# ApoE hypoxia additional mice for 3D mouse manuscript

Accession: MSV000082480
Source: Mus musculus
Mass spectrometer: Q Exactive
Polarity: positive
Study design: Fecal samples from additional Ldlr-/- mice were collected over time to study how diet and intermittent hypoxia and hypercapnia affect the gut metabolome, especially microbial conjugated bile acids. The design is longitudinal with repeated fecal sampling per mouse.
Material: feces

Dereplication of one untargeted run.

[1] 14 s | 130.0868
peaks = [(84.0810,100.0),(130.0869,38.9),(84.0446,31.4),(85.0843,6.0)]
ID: Peaks explained: 84.0810 C5H10N+, 84.0446 C4H6NO+. C6H12NO2+; most likely C6H11NO2 as [M+H]+. No structure assigned. Estimated probability 0.99.
Chance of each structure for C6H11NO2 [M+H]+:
- Pipecolic acid, O=C(O)C1CCCCN1 35%
- something else 65%

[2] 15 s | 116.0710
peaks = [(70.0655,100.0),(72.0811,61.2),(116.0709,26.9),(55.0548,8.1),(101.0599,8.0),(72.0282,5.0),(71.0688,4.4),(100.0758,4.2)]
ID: Fragments: 72.0811 C4H10N+, 70.0655 C4H8N+. Ion formula C5H10NO2+; adduct and structure open. Possibly formed in the source. Estimated probability 1.00.

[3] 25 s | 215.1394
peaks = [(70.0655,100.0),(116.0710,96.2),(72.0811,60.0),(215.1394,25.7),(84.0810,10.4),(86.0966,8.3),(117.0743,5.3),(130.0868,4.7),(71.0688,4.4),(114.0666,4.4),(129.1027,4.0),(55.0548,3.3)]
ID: Fragment formulas: 116.0710 C5H10NO2+, 70.0655 C4H8N+. C10H19N2O3+; most likely C10H18N2O3 as [M+H]+. No structure assigned. Estimated probability 0.95.
Chance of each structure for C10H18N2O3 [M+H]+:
- H-Pro-Val-OH, CC(C)C(NC(=O)C1CCCN1)C(=O)O 15%
- something else 85%

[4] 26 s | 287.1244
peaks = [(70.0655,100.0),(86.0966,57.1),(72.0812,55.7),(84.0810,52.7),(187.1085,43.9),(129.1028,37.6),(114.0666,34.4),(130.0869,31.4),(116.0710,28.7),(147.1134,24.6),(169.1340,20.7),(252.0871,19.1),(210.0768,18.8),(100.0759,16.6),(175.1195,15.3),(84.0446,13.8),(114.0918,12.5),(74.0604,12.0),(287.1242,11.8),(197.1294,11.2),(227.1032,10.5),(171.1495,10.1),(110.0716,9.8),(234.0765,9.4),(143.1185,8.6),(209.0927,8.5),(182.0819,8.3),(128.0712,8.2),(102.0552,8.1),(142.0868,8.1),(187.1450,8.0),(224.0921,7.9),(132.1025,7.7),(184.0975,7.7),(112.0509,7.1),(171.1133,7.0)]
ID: Best ion formula, uncertain: C12H19N2O6+. Another ion of the same compound would help confirm this. Estimated probability 0.87.

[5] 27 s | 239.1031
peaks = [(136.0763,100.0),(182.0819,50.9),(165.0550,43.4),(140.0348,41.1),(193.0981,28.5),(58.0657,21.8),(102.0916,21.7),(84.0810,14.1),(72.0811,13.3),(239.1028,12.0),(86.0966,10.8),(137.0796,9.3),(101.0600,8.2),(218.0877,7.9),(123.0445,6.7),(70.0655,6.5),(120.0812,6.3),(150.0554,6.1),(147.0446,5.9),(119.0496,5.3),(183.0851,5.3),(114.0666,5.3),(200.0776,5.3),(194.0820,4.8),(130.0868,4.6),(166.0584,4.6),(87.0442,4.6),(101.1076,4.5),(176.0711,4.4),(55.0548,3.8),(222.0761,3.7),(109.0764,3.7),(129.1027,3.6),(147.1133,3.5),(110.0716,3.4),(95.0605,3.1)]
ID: Fragment formulas: 193.0981 C10H13N2O2+, 182.0819 C9H12NO3+, 165.0550 C9H9O3+, 140.0348 C6H6NO3+, 136.0763 C8H10NO+, 84.0810 C5H10N+. C11H14N2O4, [M+H]+: Gly-Tyr or an isomer (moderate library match). NCC(=O)NC(Cc1ccc(O)cc1)C(=O)O

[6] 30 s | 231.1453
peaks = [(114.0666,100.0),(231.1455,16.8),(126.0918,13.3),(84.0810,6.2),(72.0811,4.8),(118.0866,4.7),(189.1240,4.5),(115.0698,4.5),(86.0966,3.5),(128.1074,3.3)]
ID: Peaks explained: 126.0918 C7H12NO+, 114.0666 C4H8N3O+. C9H19N4O3+; most likely C9H18N4O3 as [M+H]+. No structure assigned. Class: Carboxylic acids and derivatives. Estimated probability 0.98.
Chance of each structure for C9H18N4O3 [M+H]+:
- CC(C)C(NC(=O)CN(C)C(=N)N)C(=O)O 30%
- CC(NC(=N)N)C(=O)NC(C(=O)O)C(C)C (in silico) 7%
- something else 63%

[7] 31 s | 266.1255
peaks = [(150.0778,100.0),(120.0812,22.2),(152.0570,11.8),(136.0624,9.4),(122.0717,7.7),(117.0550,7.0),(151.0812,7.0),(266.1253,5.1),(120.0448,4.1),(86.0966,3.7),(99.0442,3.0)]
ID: Fragment formulas: 152.0570 C5H6N5O+, 150.0778 C6H8N5+, 136.0624 C5H6N5+, 122.0717 C6H8N3+, 120.0812 C8H10N+, 117.0550 C5H9O3+. C11H16N5O3+; most likely C11H15N5O3 as [M+H]+. No structure assigned. Estimated probability 0.95.
Chance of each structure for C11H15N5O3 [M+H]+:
- N6-Methyl-deoxyadenosine, CNc1ncnc2c1ncn2C1CC(O)C(CO)O1 14%
- something else 86%

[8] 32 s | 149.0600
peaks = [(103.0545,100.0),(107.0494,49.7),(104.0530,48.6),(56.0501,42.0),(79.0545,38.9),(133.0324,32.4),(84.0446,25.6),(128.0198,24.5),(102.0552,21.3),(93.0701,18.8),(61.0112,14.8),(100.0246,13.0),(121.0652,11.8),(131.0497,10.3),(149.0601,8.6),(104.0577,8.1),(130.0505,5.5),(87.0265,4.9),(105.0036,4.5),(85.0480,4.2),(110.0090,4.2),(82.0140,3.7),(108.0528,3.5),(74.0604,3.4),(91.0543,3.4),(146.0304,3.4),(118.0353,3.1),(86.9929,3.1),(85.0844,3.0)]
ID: Peaks explained: 131.0497 C9H7O+, 121.0652 C8H9O+, 107.0494 C7H7O+, 103.0545 C8H7+, 93.0701 C7H9+, 79.0545 C6H7+. C9H9O2+; most likely C9H8O2 as [M+H]+. No structure assigned. Estimated probability 0.97.
